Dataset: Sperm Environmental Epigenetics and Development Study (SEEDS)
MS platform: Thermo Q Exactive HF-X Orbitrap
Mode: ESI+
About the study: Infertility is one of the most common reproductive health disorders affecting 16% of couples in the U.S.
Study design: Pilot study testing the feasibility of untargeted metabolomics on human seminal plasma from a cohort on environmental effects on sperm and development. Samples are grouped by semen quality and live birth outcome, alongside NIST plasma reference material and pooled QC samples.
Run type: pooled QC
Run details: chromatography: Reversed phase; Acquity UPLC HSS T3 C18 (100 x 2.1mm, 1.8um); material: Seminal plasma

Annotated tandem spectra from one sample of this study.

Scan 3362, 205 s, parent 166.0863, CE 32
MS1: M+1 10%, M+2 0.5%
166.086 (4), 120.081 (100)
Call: Level 2: Phenylalanine | C9H11NO2 | [M+H]+ | C(N)(Cc1ccccc1)C(=O)O.
Peak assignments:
120.081 C8H10N+ (loss of CH2O2)
166.086 C9H12NO2+ (precursor)

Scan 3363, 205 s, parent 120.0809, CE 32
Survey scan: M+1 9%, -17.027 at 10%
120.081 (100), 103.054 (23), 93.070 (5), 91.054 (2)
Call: Ion formula C8H10N+; adduct and structure open. May be an in-source fragment. (p = 1.00).
Peak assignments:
91.054 C7H7+ (loss of CH3N)
93.070 C7H9+ (loss of HCN)
103.054 C8H7+ (loss of NH3)
120.081 C8H10N+ (precursor)

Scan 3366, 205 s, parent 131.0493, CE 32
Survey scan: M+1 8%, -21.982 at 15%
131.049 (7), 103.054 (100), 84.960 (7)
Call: Ion formula C9H7O+; adduct and structure open. (p = 1.00).
Peak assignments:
103.054 C8H7+ (loss of CO)
131.049 C9H7O+ (precursor)
Candidates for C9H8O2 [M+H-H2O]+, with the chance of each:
Cinnamic acid, O=C(O)C=Cc1ccccc1: 0.30
not listed: 0.70

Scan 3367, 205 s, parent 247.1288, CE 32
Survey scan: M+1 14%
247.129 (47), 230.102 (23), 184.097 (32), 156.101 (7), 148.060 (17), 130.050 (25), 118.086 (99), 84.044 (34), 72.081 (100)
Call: Ion formula C10H19N2O5+; adduct and structure open. Likely class: Carboxylic acids and derivatives. (p = 1.00).
Peak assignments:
72.081 C4H10N+
84.044 C4H6NO+
118.086 C5H12NO2+
130.050 C5H8NO3+
148.060 C5H10NO4+ (loss of C5H9NO)
184.097 C9H14NO3+ (loss of CH5NO2)
230.102 C10H16NO5+ (loss of NH3)
247.129 C10H19N2O5+ (precursor)

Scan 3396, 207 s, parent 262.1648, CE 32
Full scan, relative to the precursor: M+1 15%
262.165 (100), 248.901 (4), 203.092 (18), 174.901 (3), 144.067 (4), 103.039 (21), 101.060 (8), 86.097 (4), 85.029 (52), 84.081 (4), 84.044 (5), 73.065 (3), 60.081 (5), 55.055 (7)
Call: acylcarnitine; CAR 5:0;O; C12H23NO5; [M+H]+.
Peak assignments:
55.055 C4H7+
60.081 C3H10N+
73.065 C4H9O+
84.044 C4H6NO+
84.081 C5H10N+
85.029 C4H5O2+
86.097 C5H12N+
101.060 C5H9O2+
103.039 C4H7O3+
203.092 C9H15O5+ (loss of C3H9N)
262.165 C12H24NO5+ (precursor)

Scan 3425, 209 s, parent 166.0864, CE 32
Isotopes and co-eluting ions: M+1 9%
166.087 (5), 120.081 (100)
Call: Level 2: Phenylalanine | C9H11NO2 | [M+H]+ | c1ccccc1CC(N)C(=O)O.
Peak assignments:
120.081 C8H10N+ (loss of CH2O2)
166.087 C9H12NO2+ (precursor)

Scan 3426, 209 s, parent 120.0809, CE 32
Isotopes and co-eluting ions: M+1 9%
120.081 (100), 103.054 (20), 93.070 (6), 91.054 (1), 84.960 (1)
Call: Ion formula C8H10N+; adduct and structure open. May be an in-source fragment. (p = 1.00).
Peak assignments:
91.054 C7H7+ (loss of CH3N)
93.070 C7H9+ (loss of HCN)
103.054 C8H7+ (loss of NH3)
120.081 C8H10N+ (precursor)

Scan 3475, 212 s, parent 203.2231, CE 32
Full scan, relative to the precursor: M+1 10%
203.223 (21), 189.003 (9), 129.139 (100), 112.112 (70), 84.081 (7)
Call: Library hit: Spermine; C10H26N4; [M+H]+; NCCCNCCCCNCCCN.
Peak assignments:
84.081 C5H10N+
129.139 C7H17N2+ (loss of C3H10N2)
203.223 C10H27N4+ (precursor)

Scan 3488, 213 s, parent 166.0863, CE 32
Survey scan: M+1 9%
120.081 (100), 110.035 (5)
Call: [M+H]+, C9H11NO2, c1ccccc1CC(N)C(=O)O, Phenylalanine [level 2].
Peak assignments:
120.081 C8H10N+ (loss of CH2O2)

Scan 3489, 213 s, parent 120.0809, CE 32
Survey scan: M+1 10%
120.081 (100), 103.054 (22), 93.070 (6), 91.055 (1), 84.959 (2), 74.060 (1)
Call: Ion formula C8H10N+; adduct and structure open. May be an in-source fragment. (p = 1.00).
Peak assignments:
91.055 C7H7+ (loss of CH3N)
93.070 C7H9+ (loss of HCN)
103.054 C8H7+ (loss of NH3)
120.081 C8H10N+ (precursor)

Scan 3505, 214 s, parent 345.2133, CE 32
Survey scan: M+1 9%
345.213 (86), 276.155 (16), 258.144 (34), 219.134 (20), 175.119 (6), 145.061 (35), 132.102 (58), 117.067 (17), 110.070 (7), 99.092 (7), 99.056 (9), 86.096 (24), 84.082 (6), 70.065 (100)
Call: Ion C15H29N4O5+, likely [M+H]+ of C15H28N4O5; structure open. (p = 0.93).
Peak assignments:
70.065 C4H8N+
84.082 C5H10N+
86.096 C5H12N+
99.056 C4H7N2O+
99.092 C5H11N2+
117.067 C4H9N2O2+
132.102 C6H14NO2+
145.061 C5H9N2O3+
175.119 C6H15N4O2+
219.134 C9H19N2O4+
276.155 C11H22N3O5+ (loss of C4H7N)
345.213 C15H29N4O5+ (precursor)

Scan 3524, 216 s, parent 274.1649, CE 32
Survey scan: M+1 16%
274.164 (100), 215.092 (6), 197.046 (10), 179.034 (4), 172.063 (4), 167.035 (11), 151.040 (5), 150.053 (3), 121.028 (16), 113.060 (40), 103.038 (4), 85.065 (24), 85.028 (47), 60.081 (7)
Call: Lipid: CAR 6:1;O (C13H23NO5, [M+H]+).
Peak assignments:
60.081 C3H10N+
85.028 C4H5O2+
85.065 C5H9O+
103.038 C4H7O3+
113.060 C6H9O2+
121.028 C7H5O2+
215.092 C10H15O5+ (loss of C3H9N)
274.164 C13H24NO5+ (precursor)

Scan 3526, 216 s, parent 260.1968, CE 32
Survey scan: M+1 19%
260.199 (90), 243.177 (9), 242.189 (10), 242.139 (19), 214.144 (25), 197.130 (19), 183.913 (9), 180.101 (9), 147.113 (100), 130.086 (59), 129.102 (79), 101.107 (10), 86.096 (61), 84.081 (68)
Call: C12H25N3O3, [M+H]+: isoleucyl-lysine or an isomer (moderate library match). CCC(C)C(N)C(=O)NC(CCCCN)C(=O)O.
Peak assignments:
84.081 C5H10N+
86.096 C5H12N+
101.107 C5H13N2+
129.102 C6H13N2O+
130.086 C6H12NO2+
147.113 C6H15N2O2+
260.199 C12H26N3O3+ (precursor)

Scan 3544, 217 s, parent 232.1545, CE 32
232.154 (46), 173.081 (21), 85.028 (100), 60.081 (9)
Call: Ion formula C11H22NO4+; adduct and structure open. Likely class: Fatty Acyls. (p = 1.00).
Peak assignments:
60.081 C3H10N+
85.028 C4H5O2+
173.081 C8H13O4+ (loss of C3H9N)
232.154 C11H22NO4+ (precursor)

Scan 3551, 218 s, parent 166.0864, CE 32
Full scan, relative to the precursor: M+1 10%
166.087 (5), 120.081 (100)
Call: Level 2: Phenylalanine | C9H11NO2 | [M+H]+ | NC(Cc1ccccc1)C(=O)O.
Peak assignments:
120.081 C8H10N+ (loss of CH2O2)
166.087 C9H12NO2+ (precursor)

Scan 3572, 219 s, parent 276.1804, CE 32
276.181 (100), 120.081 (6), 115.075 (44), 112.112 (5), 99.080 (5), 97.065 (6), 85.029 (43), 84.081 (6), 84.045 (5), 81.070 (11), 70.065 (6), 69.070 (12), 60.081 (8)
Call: Fragments are those of a acylcarnitine. Mass fits CAR 6:0;O, C13H25NO5, as [M+H]+.
Peak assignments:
60.081 C3H10N+
69.070 C5H9+
70.065 C4H8N+
81.070 C6H9+
84.045 C4H6NO+
84.081 C5H10N+
85.029 C4H5O2+
97.065 C6H9O+
99.080 C6H11O+
112.112 C7H14N+
115.075 C6H11O2+
120.081 C8H10N+
276.181 C13H26NO5+ (precursor)

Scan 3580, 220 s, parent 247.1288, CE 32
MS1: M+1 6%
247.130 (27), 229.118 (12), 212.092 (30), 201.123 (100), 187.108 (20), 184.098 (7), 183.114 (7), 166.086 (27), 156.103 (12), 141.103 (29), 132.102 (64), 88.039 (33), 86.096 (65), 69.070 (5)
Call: C10H18N2O5, [M+H]+: aspartylleucine or an isomer (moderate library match). CC(C)CC(NC(=O)C(N)CC(=O)O)C(=O)O.
Peak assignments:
69.070 C5H9+
86.096 C5H12N+
88.039 C3H6NO2+
132.102 C6H14NO2+
141.103 C7H13N2O+
156.103 C8H14NO2+ (loss of C2H5NO3)
166.086 C9H12NO2+ (loss of CH7NO3)
183.114 C9H15N2O2+ (loss of CH2O2 + H2O)
184.098 C9H14NO3+ (loss of CH5NO2)
187.108 C8H15N2O3+ (loss of C2H4O2)
201.123 C9H17N2O3+ (loss of CH2O2)
212.092 C10H14NO4+ (loss of H2O + NH3)
229.118 C10H17N2O4+ (loss of H2O)
247.130 C10H19N2O5+ (precursor)

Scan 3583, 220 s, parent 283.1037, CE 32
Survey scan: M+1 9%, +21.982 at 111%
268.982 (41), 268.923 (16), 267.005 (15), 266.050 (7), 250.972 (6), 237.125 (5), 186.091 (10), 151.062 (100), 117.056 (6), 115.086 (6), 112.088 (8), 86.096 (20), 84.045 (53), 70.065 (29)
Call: Ion formula C11H15N4O5+; adduct and structure open. (p = 0.91).
Peak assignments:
70.065 C4H8N+
84.045 C4H6NO+
86.096 C5H12N+
112.088 C5H10N3+
115.086 C5H11N2O+
117.056 C5H9O3+
151.062 C6H7N4O+
186.091 C10H10N4+•

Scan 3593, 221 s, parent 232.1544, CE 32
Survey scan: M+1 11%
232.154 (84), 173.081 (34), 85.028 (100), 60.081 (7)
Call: Ion formula C11H22NO4+; adduct and structure open. (p = 1.00).
Peak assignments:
60.081 C3H10N+
85.028 C4H5O2+
173.081 C8H13O4+ (loss of C3H9N)
232.154 C11H22NO4+ (precursor)

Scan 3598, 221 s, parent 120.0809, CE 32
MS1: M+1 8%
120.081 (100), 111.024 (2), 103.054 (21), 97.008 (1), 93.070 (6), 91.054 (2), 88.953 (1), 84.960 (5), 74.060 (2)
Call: Ion formula C8H10N+; adduct and structure open. May be an in-source fragment. (p = 1.00).
Peak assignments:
91.054 C7H7+ (loss of CH3N)
93.070 C7H9+ (loss of HCN)
103.054 C8H7+ (loss of NH3)
120.081 C8H10N+ (precursor)

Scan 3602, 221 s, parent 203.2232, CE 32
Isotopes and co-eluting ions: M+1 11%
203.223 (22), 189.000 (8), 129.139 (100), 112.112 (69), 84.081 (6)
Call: C10H26N4, seen as [M+H]+. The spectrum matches Spermine, N(CCCN)CCCCNCCCN (MSI level 2).
Peak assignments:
84.081 C5H10N+
129.139 C7H17N2+ (loss of C3H10N2)
203.223 C10H27N4+ (precursor)

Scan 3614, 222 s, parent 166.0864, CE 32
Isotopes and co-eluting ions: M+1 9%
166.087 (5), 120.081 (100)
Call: [M+H]+ of Phenylalanine (C9H11NO2); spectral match. c1cccc(CC(N)C(=O)O)c1 May be an in-source fragment of 3580.
Peak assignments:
120.081 C8H10N+ (loss of CH2O2)
166.087 C9H12NO2+ (precursor)

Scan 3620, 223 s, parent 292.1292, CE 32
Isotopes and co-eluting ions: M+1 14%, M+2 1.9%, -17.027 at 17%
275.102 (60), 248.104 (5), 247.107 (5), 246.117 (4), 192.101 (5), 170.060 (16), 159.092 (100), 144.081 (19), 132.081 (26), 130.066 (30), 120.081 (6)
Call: Ion formula C14H18N3O4+; adduct and structure open. (p = 1.00).
Peak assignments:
120.081 C8H10N+
130.066 C9H8N+
132.081 C9H10N+
144.081 C10H10N+
159.092 C10H11N2+
170.060 C11H8NO+
192.101 C11H14NO2+
247.107 C13H15N2O3+ (loss of CH3NO)
248.104 C12H14N3O3+ (loss of C2H4O)
275.102 C14H15N2O4+ (loss of NH3)

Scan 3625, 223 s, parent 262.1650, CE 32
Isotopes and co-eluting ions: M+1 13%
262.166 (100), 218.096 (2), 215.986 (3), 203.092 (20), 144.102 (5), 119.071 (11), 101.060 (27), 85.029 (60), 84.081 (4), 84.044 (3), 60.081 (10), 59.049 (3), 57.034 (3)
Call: Fragments are those of a acylcarnitine. Mass fits CAR 5:0;O, C12H23NO5, as [M+H]+.
Peak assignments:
57.034 C3H5O+
59.049 C3H7O+
60.081 C3H10N+
84.044 C4H6NO+
84.081 C5H10N+
85.029 C4H5O2+
101.060 C5H9O2+
119.071 C5H11O3+
144.102 C7H14NO2+
203.092 C9H15O5+ (loss of C3H9N)
262.166 C12H24NO5+ (precursor)

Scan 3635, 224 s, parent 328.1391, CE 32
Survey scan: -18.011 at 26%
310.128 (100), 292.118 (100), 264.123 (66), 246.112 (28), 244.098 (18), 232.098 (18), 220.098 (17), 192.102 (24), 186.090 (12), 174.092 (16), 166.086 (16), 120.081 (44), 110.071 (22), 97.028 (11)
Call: Ion C15H22NO7+, likely [M+H]+ of C15H21NO7; structure open. (p = 0.95).
Peak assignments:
97.028 C5H5O2+
120.081 C8H10N+
166.086 C9H12NO2+
174.092 C11H12NO+
192.102 C11H14NO2+
220.098 C12H14NO3+
232.098 C13H14NO3+ (loss of C2H8O4)
244.098 C14H14NO3+ (loss of CH8O4)
264.123 C14H18NO4+ (loss of CH2O2 + H2O)
292.118 C15H18NO5+ (loss of 2 H2O)
310.128 C15H20NO6+ (loss of H2O)
Candidates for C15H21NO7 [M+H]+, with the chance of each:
O=CC(NC(Cc1ccccc1)C(=O)O)C(O)C(O)C(O)CO: 0.31
NC(Cc1ccccc1)C(=O)OC(C=O)C(O)C(O)C(O)CO: 0.06
not listed: 0.63

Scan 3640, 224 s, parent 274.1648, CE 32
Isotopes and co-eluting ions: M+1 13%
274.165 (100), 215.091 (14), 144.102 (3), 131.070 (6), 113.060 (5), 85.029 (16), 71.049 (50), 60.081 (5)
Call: Ion C13H24NO5+, likely [M+H]+ of C13H23NO5; structure open. (p = 0.72).
Peak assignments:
60.081 C3H10N+
71.049 C4H7O+
85.029 C4H5O2+
113.060 C6H9O2+
131.070 C6H11O3+
144.102 C7H14NO2+
215.091 C10H15O5+ (loss of C3H9N)
274.165 C13H24NO5+ (precursor)

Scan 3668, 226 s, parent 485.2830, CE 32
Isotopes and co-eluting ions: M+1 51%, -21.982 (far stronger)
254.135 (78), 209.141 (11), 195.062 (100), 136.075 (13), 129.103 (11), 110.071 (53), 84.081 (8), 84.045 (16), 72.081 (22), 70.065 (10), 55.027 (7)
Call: Ion formula C22H42N2NaO8+; adduct and structure open. (p = 0.97).
Peak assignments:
70.065 C4H8N+
72.081 C4H10N+
84.045 C4H6NO+
84.081 C5H10N+
129.103 C6H13N2O+
136.075 C8H10NO+
195.062 C5H11N2O6+
209.141 C12H19NO2+•

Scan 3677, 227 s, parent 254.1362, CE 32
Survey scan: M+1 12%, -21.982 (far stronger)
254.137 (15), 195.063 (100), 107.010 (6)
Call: Ion formula C11H21NNaO4+; adduct and structure open. (p = 0.98).
Peak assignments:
107.010 C4H4NaO2+
195.063 C8H12NaO4+ (loss of C3H9N)
254.137 C11H21NNaO4+ (precursor)

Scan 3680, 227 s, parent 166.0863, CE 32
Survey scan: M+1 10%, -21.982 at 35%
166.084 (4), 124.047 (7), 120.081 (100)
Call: Putatively Phenylalanine (C9H11NO2, [M+H]+): NC(Cc1ccccc1)C(=O)O May be an in-source fragment of 3635.
Peak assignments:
120.081 C8H10N+ (loss of CH2O2)

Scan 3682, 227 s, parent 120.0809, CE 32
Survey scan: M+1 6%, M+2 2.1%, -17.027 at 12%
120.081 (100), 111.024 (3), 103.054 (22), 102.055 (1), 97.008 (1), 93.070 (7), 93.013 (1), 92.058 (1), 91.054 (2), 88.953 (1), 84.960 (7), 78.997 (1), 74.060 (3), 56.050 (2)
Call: Ion formula C8H10N+; adduct and structure open. Likely class: Organonitrogen compounds. May be an in-source fragment. (p = 1.00).
Peak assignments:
56.050 C3H6N+ (loss of C5H4)
91.054 C7H7+ (loss of CH3N)
93.070 C7H9+ (loss of HCN)
103.054 C8H7+ (loss of NH3)
120.081 C8H10N+ (precursor)

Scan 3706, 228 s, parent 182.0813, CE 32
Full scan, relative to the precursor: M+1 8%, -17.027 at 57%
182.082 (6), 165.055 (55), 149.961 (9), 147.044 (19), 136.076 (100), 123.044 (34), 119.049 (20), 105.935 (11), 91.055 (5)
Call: [M+H]+ of Tyrosine (C9H11NO3); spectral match. NC(Cc1ccc(O)cc1)C(=O)O.
Peak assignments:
91.055 C7H7+ (loss of C2H5NO3)
119.049 C8H7O+ (loss of CH5NO2)
123.044 C7H7O2+ (loss of C2H5NO)
136.076 C8H10NO+ (loss of CH2O2)
147.044 C9H7O2+ (loss of H2O + NH3)
165.055 C9H9O3+ (loss of NH3)
182.082 C9H12NO3+ (precursor)

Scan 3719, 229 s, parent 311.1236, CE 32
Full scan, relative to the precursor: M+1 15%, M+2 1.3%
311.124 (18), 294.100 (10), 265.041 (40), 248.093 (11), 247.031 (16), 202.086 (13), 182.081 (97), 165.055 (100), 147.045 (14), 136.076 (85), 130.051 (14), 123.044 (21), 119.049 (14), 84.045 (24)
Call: C14H18N2O6, seen as [M+H]+. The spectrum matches Glutamyltyrosine, NC(CCC(O)=NC(Cc1ccc(O)cc1)C(=O)O)C(=O)O (MSI level 2).
Peak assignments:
84.045 C4H6NO+
119.049 C8H7O+
123.044 C7H7O2+
130.051 C5H8NO3+
136.076 C8H10NO+ tyrosine immonium
147.045 C9H7O2+
165.055 C9H9O3+
182.081 C9H12NO3+
202.086 C12H12NO2+
311.124 C14H19N2O6+ (precursor)

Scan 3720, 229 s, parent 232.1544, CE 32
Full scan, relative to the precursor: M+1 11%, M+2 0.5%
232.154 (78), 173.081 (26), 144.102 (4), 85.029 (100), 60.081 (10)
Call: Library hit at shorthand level: CAR 4:0 | C11H22NO4 | [M]+.
Peak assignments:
60.081 C3H10N+
85.029 C4H5O2+
144.102 C7H14NO2+ (loss of C4H8O2)
173.081 C8H13O4+ (loss of C3H9N)
232.154 C11H22NO4+ (precursor)
